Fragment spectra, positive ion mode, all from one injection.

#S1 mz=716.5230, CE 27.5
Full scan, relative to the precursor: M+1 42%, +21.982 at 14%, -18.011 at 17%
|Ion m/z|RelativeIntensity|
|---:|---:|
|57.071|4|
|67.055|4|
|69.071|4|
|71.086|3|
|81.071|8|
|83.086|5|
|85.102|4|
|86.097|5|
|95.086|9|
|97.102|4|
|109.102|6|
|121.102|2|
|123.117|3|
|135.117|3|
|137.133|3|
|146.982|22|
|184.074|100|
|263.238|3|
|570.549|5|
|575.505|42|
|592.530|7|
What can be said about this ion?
Composition C39H75NO8P+; not identified further. It comes off at 10.4 min.
Peak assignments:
  81.071 C6H9+
  83.086 C6H11+
  86.097 C5H12N+
  95.086 C7H11+
  109.102 C8H13+
  184.074 C5H15NO4P+
  570.549 C35H72NO4+
  575.505 C37H67O4+
  592.530 C37H70NO4+

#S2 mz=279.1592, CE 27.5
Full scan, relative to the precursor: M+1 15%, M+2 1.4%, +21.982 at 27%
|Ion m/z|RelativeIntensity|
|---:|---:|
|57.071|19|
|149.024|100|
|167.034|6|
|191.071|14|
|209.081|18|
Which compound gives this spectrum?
C16H23O4+; most likely C16H22O4 as [M+H]+. No structure assigned. Class: Benzene and substituted derivatives. It comes off at 10.4 min.
Ranked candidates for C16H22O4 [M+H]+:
  2-O-pentan-2-yl 1-O-propyl benzene-1,2-dicarboxylate, CCCOC(=O)c1ccccc1C(=O)OC(C)CCC, p=6%
  Dibutyl phthalate, CCCCOC(=O)c1ccccc1C(=O)OCCCC, p=4%
  Diisobutyl phthalate, CC(C)COC(=O)c1ccccc1C(=O)OCC(C)C, p=3%
  other, p=87%
Peak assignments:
  57.071 C4H9+
  149.024 C8H5O3+
  167.034 C8H7O4+
  191.071 C11H11O3+
  209.081 C11H13O4+

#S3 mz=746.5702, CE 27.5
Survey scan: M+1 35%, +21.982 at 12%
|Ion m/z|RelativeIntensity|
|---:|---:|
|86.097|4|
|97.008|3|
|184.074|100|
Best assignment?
C41H81NO8P+; most likely C41H80NO8P as [M+H]+. No structure assigned. It comes off at 10.4 min.
Peak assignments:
  86.097 C5H12N+
  184.074 C5H15NO4P+

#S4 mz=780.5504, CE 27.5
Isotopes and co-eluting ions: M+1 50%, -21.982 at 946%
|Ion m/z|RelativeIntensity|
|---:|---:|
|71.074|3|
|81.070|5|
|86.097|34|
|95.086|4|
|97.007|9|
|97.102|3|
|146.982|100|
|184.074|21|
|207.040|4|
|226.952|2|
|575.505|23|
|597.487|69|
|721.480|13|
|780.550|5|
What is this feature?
C42H80NNaO8P+; most likely C42H80NO8P as [M+Na]+. No structure assigned. It comes off at 10.4 min.
Peak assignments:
  81.070 C6H9+
  86.097 C5H12N+
  146.982 C2H5NaO4P+
  207.040 C5H13NaO5P+
  575.505 C37H67O4+
  721.480 C39H71NaO8P+
  780.550 C42H80NNaO8P+ precursor

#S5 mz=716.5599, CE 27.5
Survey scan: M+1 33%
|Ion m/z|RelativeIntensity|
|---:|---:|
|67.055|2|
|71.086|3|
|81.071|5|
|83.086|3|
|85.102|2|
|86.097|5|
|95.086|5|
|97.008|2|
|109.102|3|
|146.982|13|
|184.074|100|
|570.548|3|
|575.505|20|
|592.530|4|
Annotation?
C40H79NO7P+; most likely C40H78NO7P as [M+H]+. No structure assigned. It comes off at 10.5 min.
Peak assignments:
  81.071 C6H9+
  86.097 C5H12N+
  95.086 C7H11+
  184.074 C5H15NO4P+
  575.505 C37H67O4+
  592.530 C37H70NO4+

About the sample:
Species: Homo sapiens
MS platform: Thermo Q Exactive Orbitrap
This injection: strain: TERT-hWA; method: ACN phase; reversed phase C18; positive mode; extract: ACN phase; treatment: adipogenic differentiation cocktail; time: day 12; material: Adipocyte spheroids
Data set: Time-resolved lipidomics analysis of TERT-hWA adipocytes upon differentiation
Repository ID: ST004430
